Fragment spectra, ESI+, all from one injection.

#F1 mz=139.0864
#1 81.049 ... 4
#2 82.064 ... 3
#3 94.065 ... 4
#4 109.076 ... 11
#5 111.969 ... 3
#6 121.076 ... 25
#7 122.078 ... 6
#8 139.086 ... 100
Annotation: C7H11N2O+; most likely C7H10N2O as [M+H]+. No structure assigned. It comes off at 10.9 min.
Assigned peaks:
- 82.064 = C5H8N+ loss of C2H3NO
- 94.065 = C6H8N+ loss of CH3NO
- 109.076 = C6H9N2+ loss of CH2O
- 121.076 = C7H9N2+ loss of H2O
- 139.086 = C7H11N2O+ precursor
Candidates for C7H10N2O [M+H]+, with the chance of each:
- 2-(3-methylpyrazin-2-yl)ethanol, Cc1nccnc1CCO 0.15
- 2-(6-methylpyrazin-2-yl)ethanol, Cc1cncc(CCO)n1 0.15
- 2-(5-methylpyrazin-2-yl)ethanol, Cc1cnc(CCO)cn1 0.05
- 3-(2-methyl-1H-imidazol-5-yl)prop-2-en-1-ol, Cc1ncc(C=CCO)[nH]1 0.03
- something else 0.62

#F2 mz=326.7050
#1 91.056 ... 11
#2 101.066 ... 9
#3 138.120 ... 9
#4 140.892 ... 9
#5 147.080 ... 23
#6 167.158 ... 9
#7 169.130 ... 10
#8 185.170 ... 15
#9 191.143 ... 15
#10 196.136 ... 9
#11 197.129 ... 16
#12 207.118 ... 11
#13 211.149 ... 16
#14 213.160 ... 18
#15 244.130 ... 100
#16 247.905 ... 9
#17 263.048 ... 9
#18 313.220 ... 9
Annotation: Not annotated. It comes off at 11.2 min.

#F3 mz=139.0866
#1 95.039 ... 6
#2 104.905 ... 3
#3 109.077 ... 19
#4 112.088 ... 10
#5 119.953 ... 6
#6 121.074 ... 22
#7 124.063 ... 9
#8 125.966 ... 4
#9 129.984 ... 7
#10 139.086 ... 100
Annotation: C7H11N2O+; most likely C7H10N2O as [M+H]+. No structure assigned. It comes off at 11.0 min.
Assigned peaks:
- 109.077 = C6H9N2+ loss of CH2O
- 121.074 = C7H9N2+ loss of H2O
- 139.086 = C7H11N2O+ precursor
Candidates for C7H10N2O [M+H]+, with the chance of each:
- CCc1cncc(CO)n1 (in silico) 0.14
- (6-ethylpyrimidin-4-yl)methanol, CCc1cc(CO)ncn1 0.07
- 3-(1H-imidazol-2-yl)but-3-en-1-ol, C=C(CCO)c1ncc[nH]1 0.07
- something else 0.72

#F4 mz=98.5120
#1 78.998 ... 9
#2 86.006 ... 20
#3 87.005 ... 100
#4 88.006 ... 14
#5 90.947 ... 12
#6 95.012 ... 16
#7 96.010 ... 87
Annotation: Unassigned. It comes off at 10.6 min.

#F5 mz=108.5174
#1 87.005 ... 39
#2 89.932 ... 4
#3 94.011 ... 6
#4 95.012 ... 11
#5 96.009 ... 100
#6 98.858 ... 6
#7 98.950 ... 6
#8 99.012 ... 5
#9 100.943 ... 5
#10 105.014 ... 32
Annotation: Not annotated. It comes off at 11.5 min.

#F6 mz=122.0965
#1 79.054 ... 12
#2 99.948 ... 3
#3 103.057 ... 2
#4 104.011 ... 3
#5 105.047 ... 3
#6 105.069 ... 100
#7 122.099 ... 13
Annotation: The ion is C8H12N+. It comes off at 10.9 min.
Assigned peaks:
- 79.054 = C6H7+ loss of C2H5N
- 105.069 = C8H9+ loss of NH3

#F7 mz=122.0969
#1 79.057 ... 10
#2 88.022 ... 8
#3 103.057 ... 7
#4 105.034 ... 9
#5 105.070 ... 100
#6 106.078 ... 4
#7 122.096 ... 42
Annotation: The ion is C8H12N+. Class: Benzene and substituted derivatives. It comes off at 10.9 min.
Assigned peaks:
- 105.070 = C8H9+ loss of NH3
- 122.096 = C8H12N+ precursor

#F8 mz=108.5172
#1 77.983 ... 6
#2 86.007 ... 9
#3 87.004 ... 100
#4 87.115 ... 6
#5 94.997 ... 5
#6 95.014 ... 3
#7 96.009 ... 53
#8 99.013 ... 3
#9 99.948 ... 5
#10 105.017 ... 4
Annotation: Not annotated. It comes off at 11.5 min.

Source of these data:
Study organism: Escherichia coli
Mass spectrometer: maXis 4G
Preparation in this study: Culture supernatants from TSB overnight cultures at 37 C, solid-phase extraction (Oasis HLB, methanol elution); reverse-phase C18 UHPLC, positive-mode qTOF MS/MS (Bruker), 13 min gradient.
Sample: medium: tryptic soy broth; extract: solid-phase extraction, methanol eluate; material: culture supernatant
Title: AMG Bloom Attack
MassIVE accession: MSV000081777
